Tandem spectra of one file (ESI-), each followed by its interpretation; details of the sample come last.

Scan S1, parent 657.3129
59.0138 (241, C2H3O2-), 71.0138 (119, C3H3O2-), 89.0246 (130, C3H5O3-), 101.0243 (60, C4H5O3-), 113.0244 (69, C5H5O3-), 119.0350 (46, C4H7O4-), 179.0559 (52, C6H11O6-), 289.2173 (812, C19H29O2-), 315.1954 (78), 333.2072 (999, C20H29O4-), 334.2090 (51), 375.2168 (48), 495.2603 (624, C26H39O9-), 496.2643 (56)
ID: Ion C32H49O14-, likely [M-H]- of C32H50O14; structure open. Class: Prenol lipids. (p = 0.99). Collision energy 27.5.
Candidates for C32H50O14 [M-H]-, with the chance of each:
CC1(C(=O)OC2OC(CO)C(O)C(O)C2O)CCCC2(C)C3CCC4CC3(CCC12)CC4C(=O)OC1OC(CO)C(O)C(O)C1O (in silico) (0.11)
other (0.89)

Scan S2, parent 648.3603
59.0137 (187, C2H3O2-), 61.9883 (145), 71.0139 (81, C3H3O2-), 85.0293 (33, C4H5O2-), 89.0244 (44, C3H5O3-), 101.0244 (59, C4H5O3-), 102.0561 (95, C4H8NO2-), 113.0244 (25, C5H5O3-), 128.0354 (276, C5H6NO3-), 146.0459 (23, C5H8NO4-), 339.2534 (55), 357.2644 (100, C20H37O5-), 519.3176 (202, C26H47O10-), 648.3599 (999, C31H54NO13- (precursor))
ID: The ion is C31H54NO13-. (p = 1.00). Collision energy 27.5.

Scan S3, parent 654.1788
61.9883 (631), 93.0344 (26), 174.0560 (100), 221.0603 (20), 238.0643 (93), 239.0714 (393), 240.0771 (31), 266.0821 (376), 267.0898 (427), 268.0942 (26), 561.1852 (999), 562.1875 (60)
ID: No annotation. Collision energy 27.5.

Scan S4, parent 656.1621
87.0087 (239, C3H3O3-), 112.9881 (763, C4HO4-), 121.0295 (67, C7H5O2-), 135.0453 (384, C8H7O2-), 149.0091 (613, C4H5O6-), 162.0563 (71, C9H8NO2-), 179.0349 (228, C9H7O4-), 242.0585 (318, C14H10O4-•), 286.1083 (999, C16H16NO4-), 293.0300 (116, C13H9O8-), 312.0869 (75), 330.0981 (336, C17H16NO6-), 462.1039 (272, C21H20NO11-), 494.1302 (305, C22H24NO12-)
ID: Ion C31H30NO15-, likely [M-H]- of C31H31NO15; structure open. (p = 0.99). Collision energy 27.5.

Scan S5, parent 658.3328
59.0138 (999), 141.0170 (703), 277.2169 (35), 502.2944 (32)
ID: Unassigned. Collision energy 27.5.

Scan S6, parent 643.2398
61.9882 (76), 80.9166 (53), 137.0244 (249, C7H5O3-), 151.0036 (53), 165.0192 (999, C8H5O4-), 166.0271 (175, C8H6O4-•), 179.0347 (203, C9H7O4-), 180.0428 (587, C9H8O4-•), 181.0507 (207, C9H9O4-), 195.0663 (719, C10H11O4-), 210.0532 (101, C10H10O5-•), 225.0770 (599, C11H13O5-), 417.1552 (299, C22H25O8-), 595.2170 (374)
ID: The ion is C33H39O13-. Class: Furanoid lignans. (p = 0.99). Collision energy 27.5.

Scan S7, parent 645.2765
59.0138 (999, C2H3O2-), 71.0138 (441, C3H3O2-), 73.0295 (385, C3H5O2-), 83.0138 (94, C4H3O2-), 85.0295 (90, C4H5O2-), 89.0244 (412, C3H5O3-), 101.0244 (393, C4H5O3-), 113.0245 (238, C5H5O3-), 119.0351 (186, C4H7O4-), 149.0455 (69, C5H9O5-), 161.0455 (133, C6H9O5-), 179.0563 (119, C6H11O6-), 208.0380 (83), 223.0611 (224, C11H11O5-)
ID: Best ion formula, uncertain: C30H45O15-. (p = 0.78). Collision energy 27.5.

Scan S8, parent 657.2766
59.0138 (75, C2H3O2-), 71.0137 (36), 89.0245 (34), 101.0244 (25), 245.1548 (84, C16H21O2-), 255.1752 (23), 271.1346 (56, C17H19O3-), 289.1446 (119, C17H21O4-), 301.1809 (97, C19H25O3-), 327.1602 (30), 345.1705 (999, C20H25O5-), 346.1732 (59), 639.2660 (100, C31H43O14- (loss of H2O)), 657.2744 (48, C31H45O15- (precursor))
ID: Ion C31H45O15-, likely [M-H]- of C31H46O15; structure open. (p = 0.99). Collision energy 27.5.

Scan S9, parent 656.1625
84.9932 (62, C3HO3-), 87.0088 (244, C3H3O3-), 112.9881 (999, C4HO4-), 135.0453 (422, C8H7O2-), 149.0092 (520, C4H5O6-), 162.0560 (61, C9H8NO2-), 179.0350 (266, C9H7O4-), 242.0584 (271, C14H10O4-•), 286.1084 (873, C16H16NO4-), 293.0306 (75, C13H9O8-), 330.0983 (284, C17H16NO6-), 360.0939 (76, C14H18NO10-), 462.1040 (249, C21H20NO11-), 494.1307 (277, C22H24NO12-)
ID: Ion C31H30NO15-, likely [M-H]- of C31H31NO15; structure open. (p = 0.99). Collision energy 27.5.

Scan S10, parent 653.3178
87.0088 (77, C3H3O3-), 112.9881 (226, C4HO4-), 134.0371 (36), 135.0452 (578, C8H7O2-), 161.0244 (66, C9H5O3-), 163.0401 (32), 179.0349 (520, C9H7O4-), 191.0347 (28), 219.0299 (95, C11H7O5-), 293.0304 (187, C13H9O8-), 313.2379 (46, C18H33O4-), 359.2802 (999, C20H39O5-), 360.2831 (35), 491.2860 (350, C24H43O10-)
ID: Ion C33H49O13-, likely [M-H]- of C33H50O13; structure open. (p = 0.96). Collision energy 27.5.

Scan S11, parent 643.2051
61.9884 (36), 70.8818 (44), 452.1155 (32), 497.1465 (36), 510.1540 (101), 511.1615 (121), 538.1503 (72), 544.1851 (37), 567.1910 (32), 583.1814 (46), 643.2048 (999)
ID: Unknown. Collision energy 27.5.

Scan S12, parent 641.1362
59.0139 (135, C2H3O2-), 69.9175 (45), 87.0088 (69, C3H3O3-), 95.0501 (35), 103.0037 (67, C3H3O4-), 105.0344 (152, C7H5O-), 112.9882 (236, C4HO4-), 116.9280 (22), 130.9987 (25), 133.0296 (895, C8H5O2-), 135.0453 (419, C8H7O2-), 153.0195 (23), 177.0193 (999, C9H5O4-), 179.0350 (584, C9H7O4-)
ID: Best ion formula, uncertain: C27H29O18-. (p = 0.51). Collision energy 27.5.

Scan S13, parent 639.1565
242.0219 (248), 243.0294 (75, C13H7O5-), 270.0169 (333), 271.0243 (94), 285.0404 (122, C15H9O6-), 298.0120 (83), 299.0200 (80), 300.0274 (279, C15H8O7-•), 313.0354 (999, C16H9O7-), 314.0422 (180), 315.0510 (704, C16H11O7-), 476.0956 (147, C22H20O12-•), 477.1037 (805, C22H21O12-), 639.1566 (415, C28H31O17- (precursor))
ID: Ion C28H31O17-, likely [M-H]- of C28H32O17; structure open. Class: Flavonoids. (p = 0.99). Collision energy 27.5.

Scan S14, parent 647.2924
59.0138 (999, C2H3O2-), 61.9882 (132), 71.0138 (474, C3H3O2-), 73.0296 (154, C3H5O2-), 85.0295 (266, C4H5O2-), 89.0244 (236, C3H5O3-), 99.0086 (86, C4H3O3-), 101.0244 (316, C4H5O3-), 113.0245 (284, C5H5O3-), 161.0458 (94, C6H9O5-), 399.2369 (64), 543.2813 (948, C27H43O11-), 561.2919 (679, C27H45O12- (loss of C3H2O3)), 603.3018 (133, C29H47O13- (loss of CO2))
ID: The ion is C30H47O15-. (p = 0.95). Collision energy 27.5.

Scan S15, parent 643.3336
59.0138 (307, C2H3O2-), 71.0138 (166, C3H3O2-), 85.0296 (31), 89.0244 (166, C3H5O3-), 101.0244 (126, C4H5O3-), 113.0246 (75, C5H5O3-), 119.0350 (68, C4H7O4-), 481.2806 (999, C26H41O8-), 482.2842 (85)
ID: The ion is C32H51O13-. Class: Prenol lipids. (p = 1.00). Collision energy 27.5.

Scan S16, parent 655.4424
57.0345 (51, C3H5O-), 113.0972 (114, C7H13O-), 125.0975 (53, C8H13O-), 127.1130 (42, C8H15O-), 155.1079 (25), 165.0916 (22), 171.1024 (43, C9H15O3-), 201.1133 (482, C10H17O4-), 202.1165 (20), 213.1133 (269, C11H17O4-), 291.1967 (46, C18H27O3-), 309.2071 (75, C18H29O4-), 327.2175 (999, C18H31O5-), 328.2205 (50)
ID: The ion is C36H63O10-. (p = 0.99). Collision energy 27.5.

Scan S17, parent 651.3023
59.0138 (28), 87.0088 (72, C3H3O3-), 112.9882 (221, C4HO4-), 133.0296 (36), 134.0376 (34), 135.0453 (585, C8H7O2-), 161.0245 (69, C9H5O3-), 179.0350 (539, C9H7O4-), 219.0300 (96, C11H7O5-), 293.0303 (179, C13H9O8-), 327.2545 (85, C19H35O4-), 357.2646 (999, C20H37O5-), 358.2684 (55), 489.2704 (299, C24H41O10-)
ID: Ion C33H47O13-, likely [M-H]- of C33H48O13; structure open. (p = 0.98). Collision energy 27.5.

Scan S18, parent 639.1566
71.0139 (119, C3H3O2-), 125.0245 (72, C6H5O3-), 129.0195 (410, C5H5O4-), 144.0454 (90), 146.0611 (133), 189.0670 (371), 242.0224 (170), 270.0166 (244), 285.0401 (114, C15H9O6-), 287.0672 (161), 313.0354 (999, C16H9O7-), 314.0410 (99), 319.0933 (291), 639.1566 (695, C28H31O17- (precursor))
ID: Ion C28H31O17-, likely [M-H]- of C28H32O17; structure open. (p = 0.92). Collision energy 27.5.

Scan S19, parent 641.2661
59.0138 (148, C2H3O2-), 61.9882 (41), 71.0138 (71, C3H3O2-), 89.0244 (86, C3H5O3-), 97.0295 (36, C5H5O2-), 99.0089 (121, C4H3O3-), 101.0246 (31, C4H5O3-), 163.1129 (54, C11H15O-), 181.1237 (111, C11H17O2-), 199.1340 (83, C11H19O3-), 207.1026 (185, C12H15O3-), 225.1133 (338, C12H17O4-), 243.1236 (211, C12H19O5-), 641.2663 (999, C27H45O17- (precursor))
ID: The ion is C27H45O17-. (p = 0.99). Collision energy 27.5.

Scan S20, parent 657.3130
59.0138 (239, C2H3O2-), 71.0137 (130, C3H3O2-), 89.0245 (136, C3H5O3-), 101.0246 (44, C4H5O3-), 113.0246 (43, C5H5O3-), 119.0352 (49, C4H7O4-), 243.2106 (91), 289.2173 (490, C19H29O2-), 303.2329 (37), 315.1962 (107, C20H27O3-), 333.2070 (999, C20H29O4-), 334.2093 (59), 495.2597 (749, C26H39O9-), 496.2647 (74)
ID: Ion C32H49O14-, likely [M-H]- of C32H50O14; structure open. Class: Prenol lipids. (p = 0.99). Collision energy 27.5.
Candidates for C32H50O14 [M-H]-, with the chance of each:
CC1(C(=O)OC2OC(CO)C(O)C(O)C2O)CCCC2(C)C3CCC4CC3(CCC12)CC4C(=O)OC1OC(CO)C(O)C(O)C1O (in silico) (0.11)
other (0.89)

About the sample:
Study organism: Sagittaria trifolia
Mass spectrometer: Q Exactive
Title: Reference metabolome of Sagittaria trifolia, several tissues, redundant spectra removed
